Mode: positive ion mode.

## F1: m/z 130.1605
130.160; 100 precursor
113.965; 3
88.113; 63 C5H14N+ loss of C3H6
87.005; 11
86.097; 3 C5H12N+ loss of C3H8
84.082; 4
78.000; 3
74.097; 9 C4H12N+ loss of C4H8
74.024; 7
57.071; 7 C4H9+ loss of C4H11N
-> Composition C8H20N+; not identified further. Class: Organonitrogen compounds. (p = 1.00). Elutes at 375 s.

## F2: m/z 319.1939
319.193; 19 precursor
301.184; 31 C19H25O3+ loss of H2O
283.172; 16 C19H23O2+ loss of 2 H2O
203.109; 26 C13H15O2+ loss of C6H12O2
165.093; 100 C10H13O2+ loss of C9H14O2
149.097; 19 C10H13O+ loss of C9H14O3
93.071; 17 C7H9+
69.070; 15 C5H9+
67.055; 19 C5H7+
55.055; 15 C4H7+
-> Composition C19H27O4+; not identified further. (p = 1.00). Elutes at 375 s.

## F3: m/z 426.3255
373.277; 54 C24H37O3+ loss of 2 H2O + NH3
355.266; 100 C24H35O2+ loss of H9NO3
213.166; 10 C16H21+
159.118; 9 C12H15+
145.103; 11 C11H13+
119.087; 11 C9H11+
107.087; 10 C8H11+
105.071; 10 C8H9+
95.086; 11 C7H11+
93.071; 10 C7H9+
-> cholic acid, C24H40O5, [M+NH4]+, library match (level 2). SMILES CC(CCC(=O)O)C1CCC2C3C(O)CC4CC(O)CCC4(C)C3CC(O)C12C. Elutes at 377 s.

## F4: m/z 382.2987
382.299; 95 precursor
123.118; 9 C9H15+
109.102; 14 C8H13+
107.050; 14 C7H7O+
95.086; 13 C7H11+
93.071; 9 C7H9+
85.029; 100 C4H5O2+
69.070; 43 C5H9+
67.055; 13 C5H7+
60.082; 22 C3H10N+
-> Composition C22H40NO4+; not identified further. (p = 1.00). Elutes at 379 s.

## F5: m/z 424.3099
424.309; 12 precursor
389.271; 7
371.261; 100 C24H35O3+ loss of 2 H2O + NH3
353.251; 23 C24H33O2+ loss of H9NO3
335.241; 9 C24H31O+ loss of H11NO4
145.102; 6 C11H13+
143.087; 6 C11H11+
119.087; 8 C9H11+
105.071; 8 C8H9+
95.087; 8 C7H11+
-> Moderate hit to 3-Dehydrocholic acid, CC(CCC(=O)O)C1CCC2C3C(O)CC4CC(=O)CCC4(C)C3CC(O)C12C; C24H38O5 as [M+NH4]+. The formula is firmer than the structure. Elutes at 379 s.

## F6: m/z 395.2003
395.199; 100 precursor
289.157; 90 C16H21N2O3+ loss of C7H6O
288.149; 14
272.130; 25 C16H18NO3+ loss of C7H9NO
271.122; 38
229.136; 63 C14H17N2O+ loss of C9H10O3
226.125; 17 C15H16NO+ loss of C8H11NO3
212.109; 14 C14H14NO+ loss of C9H13NO3
198.094; 10 C13H12NO+ loss of C10H15NO3
107.050; 60 C7H7O+
-> Ion C23H27N2O4+, likely [M+H]+ of C23H26N2O4; structure open. (p = 0.91). Elutes at 380 s.

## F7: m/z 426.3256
373.277; 53 C24H37O3+ loss of 2 H2O + NH3
355.266; 100 C24H35O2+ loss of H9NO3
213.166; 9 C16H21+
159.119; 9 C12H15+
145.103; 12 C11H13+
119.087; 10 C9H11+
107.087; 10 C8H11+
105.071; 10 C8H9+
95.086; 10 C7H11+
81.071; 10 C6H9+
-> [M+NH4]+, C24H40O5, C1C(O)C2C(CC(O)C3(C)C(C(C)CCC(=O)O)CCC23)C2(C)CCC(O)CC12, cholic acid [level 2]. Elutes at 381 s.

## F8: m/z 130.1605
130.160; 100 precursor
113.965; 2
88.113; 59 C5H14N+ loss of C3H6
87.005; 12
86.097; 3 C5H12N+ loss of C3H8
84.082; 6
77.999; 2
74.097; 8 C4H12N+ loss of C4H8
74.024; 6
57.071; 8 C4H9+ loss of C4H11N
-> Composition C8H20N+; not identified further. (p = 1.00). Elutes at 382 s.

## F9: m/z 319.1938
319.192; 13 precursor
301.183; 35 C19H25O3+ loss of H2O
283.172; 20 C19H23O2+ loss of 2 H2O
203.109; 27 C13H15O2+ loss of C6H12O2
177.093; 14 C11H13O2+ loss of C8H14O2
165.093; 100 C10H13O2+ loss of C9H14O2
151.113; 12 C10H15O+ loss of C9H12O3
137.097; 14 C9H13O+ loss of C10H14O3
93.071; 14 C7H9+
67.055; 13 C5H7+
-> Ion C19H27O4+, likely [M+H]+ of C19H26O4; structure open. (p = 0.85). Elutes at 382 s.
Chance of each structure for C19H26O4 [M+H]+: Cc1c(C)c2c(c(C)c1O)C=CC(C)(CCCC(C)C(=O)O)O2 (in silico) (0.12) | something else (0.88)

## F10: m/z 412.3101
412.309; 100 precursor
121.102; 28 C9H13+
109.102; 16 C8H13+
95.086; 20 C7H11+
93.071; 14 C7H9+
85.029; 17 C4H5O2+
81.071; 18 C6H9+
79.055; 16 C6H7+
69.071; 19 C5H9+
67.055; 28 C5H7+
-> Lipid: CAR 16:2;O (C23H41NO5, [M+H]+). Elutes at 384 s.

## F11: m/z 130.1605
130.160; 100 precursor
113.965; 3
88.113; 58 C5H14N+ loss of C3H6
87.005; 15
86.097; 3 C5H12N+ loss of C3H8
84.082; 6
78.000; 3
74.097; 9 C4H12N+ loss of C4H8
74.024; 7
57.071; 8 C4H9+ loss of C4H11N
-> Composition C8H20N+; not identified further. (p = 1.00). Elutes at 386 s.

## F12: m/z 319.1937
301.184; 29 C19H25O3+ loss of H2O
283.171; 17 C19H23O2+ loss of 2 H2O
203.109; 27 C13H15O2+ loss of C6H12O2
189.093; 12 C12H13O2+ loss of C7H14O2
165.093; 100 C10H13O2+ loss of C9H14O2
149.097; 14 C10H13O+ loss of C9H14O3
105.071; 12 C8H9+
93.071; 15 C7H9+
81.071; 13 C6H9+
67.055; 18 C5H7+
-> Composition C19H27O4+; not identified further. (p = 1.00). Elutes at 386 s.

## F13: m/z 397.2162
397.216; 13 precursor
272.130; 100 C16H18NO3+ loss of C7H11NO
254.120; 3
212.110; 6 C14H14NO+ loss of C9H15NO3
198.093; 5 C13H12NO+ loss of C10H17NO3
196.114; 6 C14H14N+
126.092; 8 C7H12NO+
107.050; 5 C7H7O+
83.086; 14 C6H11+
55.055; 10 C4H7+
-> Composition C23H29N2O4+; not identified further. (p = 0.98). Elutes at 387 s.

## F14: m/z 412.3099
412.309; 100 precursor
287.150; 35
286.146; 23
121.102; 24 C9H13+
95.086; 17 C7H11+
93.071; 17 C7H9+
85.029; 21 C4H5O2+
81.071; 22 C6H9+
69.071; 20 C5H9+
67.055; 27 C5H7+
-> acylcarnitine; CAR 16:2;O; C23H41NO5; [M+H]+. Elutes at 388 s.

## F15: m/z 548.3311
415.325; 100 C24H47O3S+ loss of C3H3NO5
397.314; 91 C24H45O2S+ loss of C3H5NO6
159.118; 18 C12H15+
145.103; 21 C11H13+
119.087; 20 C9H11+
107.086; 19 C8H11+
105.071; 16 C8H9+
95.086; 26 C7H11+
93.071; 20 C7H9+
81.071; 24 C6H9+
-> Ion C27H50NO8S+, likely [M+NH4]+ of C27H46O8S; structure open. (p = 0.98). Elutes at 388 s.

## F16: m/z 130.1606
130.160; 100 precursor
113.965; 4
88.113; 56 C5H14N+ loss of C3H6
87.005; 13
86.097; 2 C5H12N+ loss of C3H8
84.082; 6
78.000; 5
74.097; 9 C4H12N+ loss of C4H8
74.024; 8
57.071; 6 C4H9+ loss of C4H11N
-> Composition C8H20N+; not identified further. (p = 1.00). Elutes at 390 s.

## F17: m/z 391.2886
373.276; 59 C24H37O3+ loss of H2O
355.267; 100 C24H35O2+ loss of 2 H2O
337.256; 29 C24H33O+ loss of 3 H2O
309.261; 92 C23H33+ loss of CH6O4
199.150; 26 C15H19+ loss of C9H20O4
149.134; 32 C11H17+
145.103; 84 C11H13+
107.087; 31 C8H11+
105.071; 34 C8H9+
81.071; 27 C6H9+
-> Composition C24H39O4+; not identified further. (p = 1.00). Elutes at 390 s.

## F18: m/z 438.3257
438.325; 100 precursor
109.102; 13 C8H13+
95.087; 20 C7H11+
93.071; 13 C7H9+
91.055; 16 C7H7+
85.029; 19 C4H5O2+
81.071; 21 C6H9+
69.071; 13 C5H9+
67.055; 25 C5H7+
60.082; 15 C3H10N+
-> CAR 18:3;O, C25H43NO5, [M+H]+; acylcarnitine by its class-specific fragments. Elutes at 390 s.

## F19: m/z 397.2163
397.215; 13 precursor
272.130; 100 C16H18NO3+ loss of C7H11NO
212.109; 8 C14H14NO+ loss of C9H15NO3
198.093; 5 C13H12NO+ loss of C10H17NO3
196.114; 4 C14H14N+
150.092; 4
126.093; 9 C7H12NO+
107.050; 5 C7H7O+
83.086; 14 C6H11+
55.055; 11 C4H7+
-> Composition C23H29N2O4+; not identified further. (p = 0.98). Elutes at 391 s.

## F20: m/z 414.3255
414.325; 100 precursor
123.118; 11 C9H15+
109.102; 21 C8H13+
97.102; 11 C7H13+
95.086; 49 C7H11+
85.029; 12 C4H5O2+
81.071; 30 C6H9+
69.071; 18 C5H9+
67.055; 20 C5H7+
60.082; 12 C3H10N+
-> Composition C23H44NO5+; not identified further. (p = 1.00). Elutes at 391 s.

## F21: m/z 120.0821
120.082; 100 precursor
103.055; 39 C8H7+ loss of NH3
100.096; 2
93.071; 11 C7H9+ loss of HCN
77.937; 2
64.992; 2
-> Composition C8H10N+; not identified further. May be an in-source fragment. (p = 1.00). Elutes at 392 s.

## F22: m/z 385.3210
385.321; 100 precursor
326.272; 9 C19H36NO3+ loss of CH5N3
158.094; 24 C6H12N3O2+
116.072; 15 C5H10NO2+
115.088; 9 C5H11N2O+
112.088; 12 C5H10N3+
95.087; 9 C7H11+
70.066; 53 C4H8N+
60.056; 9
57.071; 11 C4H9+
-> Formula C20H40N4O3, ion [M+H]+. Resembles C14:0 N-Acyl Arginine (C(C)CCCCCCCCCCCC(=O)NC(CCCN=C(N)N)C(=O)O) but not peak for peak; possibly an isomer. Branching and double-bond position are not determined by this spectrum. Elutes at 392 s.

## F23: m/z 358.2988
358.298; 48 precursor
341.247; 11
159.078; 25
113.072; 10
95.086; 11 C7H11+
85.029; 100 C4H5O2+
71.086; 11 C5H11+
70.066; 22 C4H8N+
60.081; 12 C3H10N+
57.071; 26 C4H9+
-> CAR 13:0, C20H39NO4, [M+H]+; acylcarnitine by its class-specific fragments. Elutes at 393 s.

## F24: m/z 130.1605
130.160; 100 precursor
113.965; 3
88.113; 56 C5H14N+ loss of C3H6
87.005; 13
85.065; 2
84.082; 4
78.000; 3
74.097; 6 C4H12N+ loss of C4H8
74.024; 6
57.071; 8 C4H9+ loss of C4H11N
-> Composition C8H20N+; not identified further. (p = 1.00). Elutes at 393 s.

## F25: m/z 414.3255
414.325; 100 precursor
123.118; 12 C9H15+
109.102; 25 C8H13+
95.086; 58 C7H11+
85.029; 16 C4H5O2+
81.071; 35 C6H9+
69.071; 19 C5H9+
67.055; 24 C5H7+
60.082; 14 C3H10N+
55.055; 12 C4H7+
-> Composition C23H44NO5+; not identified further. (p = 1.00). Elutes at 395 s.

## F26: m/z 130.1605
130.160; 100 precursor
113.965; 4
88.113; 57 C5H14N+ loss of C3H6
87.005; 13
86.097; 3 C5H12N+ loss of C3H8
84.081; 4
78.000; 3
74.097; 7 C4H12N+ loss of C4H8
74.024; 7
57.071; 6 C4H9+ loss of C4H11N
-> Composition C8H20N+; not identified further. (p = 1.00). Elutes at 397 s.

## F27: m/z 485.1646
391.121; 100 C23H19O6+ loss of C6H6O
379.121; 61 C22H19O6+ loss of C7H6O
313.276; 73
297.078; 48 C17H13O5+ loss of C12H12O2
285.078; 35 C16H13O5+
195.031; 98 C9H7O5+
177.020; 88 C9H5O4+
165.020; 80 C8H5O4+
109.030; 43 C6H5O2+
107.050; 66 C7H7O+
-> Ion C29H25O7+, likely [M+H]+ of C29H24O7; structure open. Class: Diarylheptanoids. (p = 0.99). Elutes at 399 s.

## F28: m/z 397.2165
397.217; 14 precursor
272.130; 100 C16H18NO3+ loss of C7H11NO
212.109; 8 C14H14NO+ loss of C9H15NO3
198.093; 5 C13H12NO+ loss of C10H17NO3
196.115; 4 C14H14N+
126.093; 9 C7H12NO+
119.087; 7 C9H11+
85.029; 4 C4H5O2+
83.086; 14 C6H11+
55.055; 14 C4H7+
-> Composition C23H29N2O4+; not identified further. (p = 0.98). Elutes at 399 s.

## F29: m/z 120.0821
120.082; 100 precursor
103.055; 35 C8H7+ loss of NH3
93.071; 10 C7H9+ loss of HCN
91.055; 3 C7H7+ loss of CH3N
64.000; 2
-> Composition C8H10N+; not identified further. (p = 1.00). Elutes at 400 s.

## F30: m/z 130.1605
130.160; 100 precursor
113.965; 5
88.113; 60 C5H14N+ loss of C3H6
87.005; 23
86.098; 3 C5H12N+ loss of C3H8
84.082; 5
78.000; 5
74.097; 8 C4H12N+ loss of C4H8
74.024; 6
57.071; 8 C4H9+ loss of C4H11N
-> Composition C8H20N+; not identified further. (p = 1.00). Elutes at 401 s.

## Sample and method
Source: Mus musculus
Mass spectrometer: Q Exactive
Study: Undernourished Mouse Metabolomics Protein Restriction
